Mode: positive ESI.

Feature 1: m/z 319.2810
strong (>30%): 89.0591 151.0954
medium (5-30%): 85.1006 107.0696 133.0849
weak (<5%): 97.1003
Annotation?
The ion is C18H39O4+. Class: Organooxygen compounds. (p = 1.00). Eluted at 349 s.
Fragment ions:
- 85.1006 C6H13+
- 107.0696 C4H11O3+
- 151.0954 C6H15O4+

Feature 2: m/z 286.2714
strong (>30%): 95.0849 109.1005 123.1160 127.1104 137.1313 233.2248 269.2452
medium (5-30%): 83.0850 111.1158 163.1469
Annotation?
The ion is C17H36NO2+. (p = 1.00). Eluted at 324 s.
Fragment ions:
- 83.0850 C6H11+
- 95.0849 C7H11+
- 109.1005 C8H13+
- 111.1158 C8H15+
- 123.1160 C9H15+
- 127.1104 C8H15O+
- 137.1313 C10H17+
- 233.2248 C17H29+ loss of 2 H2O + NH3
- 269.2452 C17H33O2+ loss of NH3

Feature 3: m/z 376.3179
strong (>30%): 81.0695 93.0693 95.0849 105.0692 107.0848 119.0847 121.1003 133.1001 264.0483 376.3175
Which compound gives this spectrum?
The ion is C24H42NO2+. (p = 1.00). Eluted at 366 s.
Fragment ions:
- 81.0695 C6H9+
- 93.0693 C7H9+
- 95.0849 C7H11+
- 105.0692 C8H9+
- 107.0848 C8H11+
- 119.0847 C9H11+
- 121.1003 C9H13+
- 133.1001 C10H13+
- 376.3175 C24H42NO2+ precursor

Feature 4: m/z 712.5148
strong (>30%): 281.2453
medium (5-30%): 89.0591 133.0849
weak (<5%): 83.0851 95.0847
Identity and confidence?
C36H74NO12+; most likely C36H70O12 as [M+NH4]+. No structure assigned. Class: Fatty Acyls. (p = 0.97). Eluted at 369 s.
Fragment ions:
- 89.0591 C4H9O2+
- 133.0849 C6H13O3+
- 281.2453 C18H33O2+
Chance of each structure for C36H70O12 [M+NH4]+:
- CCCCCCC(O)CC=CCCCCCCCC(=O)OCCOCCOCCOCCOCCOCCOCCOCCOCCO (in silico), p=7%
- CCCCCCC=CCCCCCCCC(=O)OCCOCCOCCOCCOCCOCCOCCOCCOCCOCCO (in silico), p=3%
- other, p=90%

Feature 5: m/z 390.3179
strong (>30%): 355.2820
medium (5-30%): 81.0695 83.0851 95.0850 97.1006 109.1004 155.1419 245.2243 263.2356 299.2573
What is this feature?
The ion is C21H44NO5+. (p = 1.00). Eluted at 327 s.
Fragment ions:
- 81.0695 C6H9+
- 83.0851 C6H11+
- 95.0850 C7H11+
- 97.1006 C7H13+
- 109.1004 C8H13+
- 155.1419 C10H19O+
- 245.2243 C18H29+
- 263.2356 C18H31O+
- 299.2573 C21H33N+•
- 355.2820 C21H39O4+ loss of H2O + NH3

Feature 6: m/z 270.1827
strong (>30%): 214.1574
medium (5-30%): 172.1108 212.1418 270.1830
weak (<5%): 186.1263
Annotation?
C18H24NO+; most likely C18H23NO as [M+H]+. No structure assigned. Class: Indoles and derivatives. (p = 0.88). Eluted at 334 s.
Fragment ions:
- 172.1108 C12H14N+ loss of C6H10O
- 212.1418 C15H18N+ loss of C3H6O
- 214.1574 C15H20N+ loss of C3H4O
- 270.1830 C18H24NO+ precursor

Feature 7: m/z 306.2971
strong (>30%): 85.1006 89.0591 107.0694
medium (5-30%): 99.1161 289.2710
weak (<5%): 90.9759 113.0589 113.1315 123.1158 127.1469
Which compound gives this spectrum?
C17H40NO3+; most likely C17H36O3 as [M+NH4]+. No structure assigned. Class: Organooxygen compounds. (p = 0.94). Eluted at 347 s.
Fragment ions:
- 85.1006 C6H13+
- 99.1161 C7H15+
- 107.0694 C4H11O3+
- 289.2710 C17H37O3+ loss of NH3
Chance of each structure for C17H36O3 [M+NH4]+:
- 2-(2-tridecoxyethoxy)ethanol, CCCCCCCCCCCCCOCCOCCO, p=16%
- 2-[2-(11-methyldodecoxy)ethoxy]ethanol, CC(C)CCCCCCCCCCOCCOCCO, p=8%
- CCC(C)CCCCCCCCCOCCOCCO (in silico), p=3%
- other, p=73%

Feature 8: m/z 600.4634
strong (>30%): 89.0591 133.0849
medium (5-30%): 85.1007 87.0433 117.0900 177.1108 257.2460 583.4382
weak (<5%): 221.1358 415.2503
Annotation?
C30H66NO10+; most likely C30H62O10 as [M+NH4]+. No structure assigned. Class: Organooxygen compounds. (p = 0.97). Eluted at 344 s.
Fragment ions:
- 85.1007 C6H13+
- 87.0433 C4H7O2+
- 89.0591 C4H9O2+
- 117.0900 C6H13O2+
- 133.0849 C6H13O3+
- 177.1108 C8H17O4+
- 257.2460 C16H33O2+
- 583.4382 C30H63O10+ loss of NH3
Chance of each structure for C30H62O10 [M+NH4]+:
- CCCCCCCCCCOCC(C)OCC(C)OCCOCCOCCOCCOCCOCCOCCO, p=51%
- Polidocanol, CCCCCCCCCCCCOCCOCCOCCOCCOCCOCCOCCOCCOCCO, p=3%
- other, p=46%

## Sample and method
Organism or sample type: Homo sapiens
Mass spectrometer: Q Exactive
Study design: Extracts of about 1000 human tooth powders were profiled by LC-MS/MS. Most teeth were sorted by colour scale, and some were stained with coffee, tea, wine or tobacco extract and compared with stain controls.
Sample: clinical group: no disease reported; material: tooth powder; extract: methanol-water (1:1); method: C18 reverse phase, ESI positive, Q Exactive
Study: phase2 1000 teeth
